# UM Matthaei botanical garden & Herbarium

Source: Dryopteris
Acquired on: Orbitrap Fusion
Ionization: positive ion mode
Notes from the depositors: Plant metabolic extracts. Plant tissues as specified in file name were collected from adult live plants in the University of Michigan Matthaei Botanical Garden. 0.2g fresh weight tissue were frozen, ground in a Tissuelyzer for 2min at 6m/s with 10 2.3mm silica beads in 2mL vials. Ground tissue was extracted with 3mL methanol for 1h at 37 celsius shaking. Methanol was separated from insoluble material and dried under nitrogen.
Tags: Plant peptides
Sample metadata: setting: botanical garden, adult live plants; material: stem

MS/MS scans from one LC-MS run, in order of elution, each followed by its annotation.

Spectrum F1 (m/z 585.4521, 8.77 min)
81.0705 122 [C6H9+]
93.0703 92 [C7H9+]
95.0856 125 [C7H11+]
109.1012 82 [C8H13+]
121.1014 161 [C9H13+]
133.1014 106 [C10H13+]
135.1165 146 [C10H15+]
147.1166 144 [C11H15+]
149.1317 74 [C11H17+]
161.1326 80 [C12H17+]
261.2210 136 [C18H29O+]
271.8676 75
307.2262 100 [C19H31O3+]
335.1846 285 [C19H27O5+]
335.2547 99
503.7262 73
567.4396 111 [C37H59O4+ loss of H2O]
585.4493 1000 [precursor]
-> Ion formula C37H61O5+; adduct and structure open. Likely class: Glycerolipids.

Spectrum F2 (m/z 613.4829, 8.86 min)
81.0704 77 [C6H9+]
95.0858 204 [C7H11+]
109.1010 95 [C8H13+]
119.0860 72 [C9H11+]
123.1166 80 [C9H15+]
133.1008 97 [C10H13+]
137.1322 76 [C10H17+]
147.1165 82 [C11H15+]
149.1325 96 [C11H17+]
173.1326 74 [C13H17+]
259.2036 118
261.2201 154
333.2434 123 [C21H33O3+]
335.1796 205
335.2587 211 [C21H35O3+]
337.2718 97
595.4739 142 [C39H63O4+ loss of H2O]
613.4821 1000 [precursor]
-> C39H65O5+; most likely C39H64O5 as [M+H]+. No structure assigned. Likely class: Glycerolipids.

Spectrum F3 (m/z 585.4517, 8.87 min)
67.0551 62 [C5H7+]
79.0544 84 [C6H7+]
81.0702 119 [C6H9+]
93.0698 70 [C7H9+]
95.0860 162 [C7H11+]
107.0863 68 [C8H11+]
109.1016 103 [C8H13+]
121.1012 113 [C9H13+]
133.1018 120 [C10H13+]
135.1171 114 [C10H15+]
187.1470 83
233.1888 68
335.1874 253 [C19H27O5+]
493.3989 90
505.5449 67
553.5833 67
567.4409 127 [C37H59O4+ loss of H2O]
585.4490 1000 [precursor]
-> Best ion formula, uncertain: C37H61O5+.

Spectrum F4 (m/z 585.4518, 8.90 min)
81.0703 98 [C6H9+]
93.0702 64 [C7H9+]
95.0861 110 [C7H11+]
109.1017 64 [C8H13+]
121.1013 107 [C9H13+]
129.0696 59 [C10H9+]
131.0859 72 [C10H11+]
133.1007 90 [C10H13+]
135.1169 89 [C10H15+]
137.1329 62 [C10H17+]
145.1006 63 [C11H13+]
161.1319 60 [C12H17+]
173.1320 111 [C13H17+]
215.1790 70 [C16H23+]
231.1753 61 [C16H23O+]
233.1893 102 [C16H25O+]
493.4046 82 [C34H53O2+ loss of C3H8O3]
585.4496 1000 [precursor]
-> Best ion formula, uncertain: C37H61O5+.
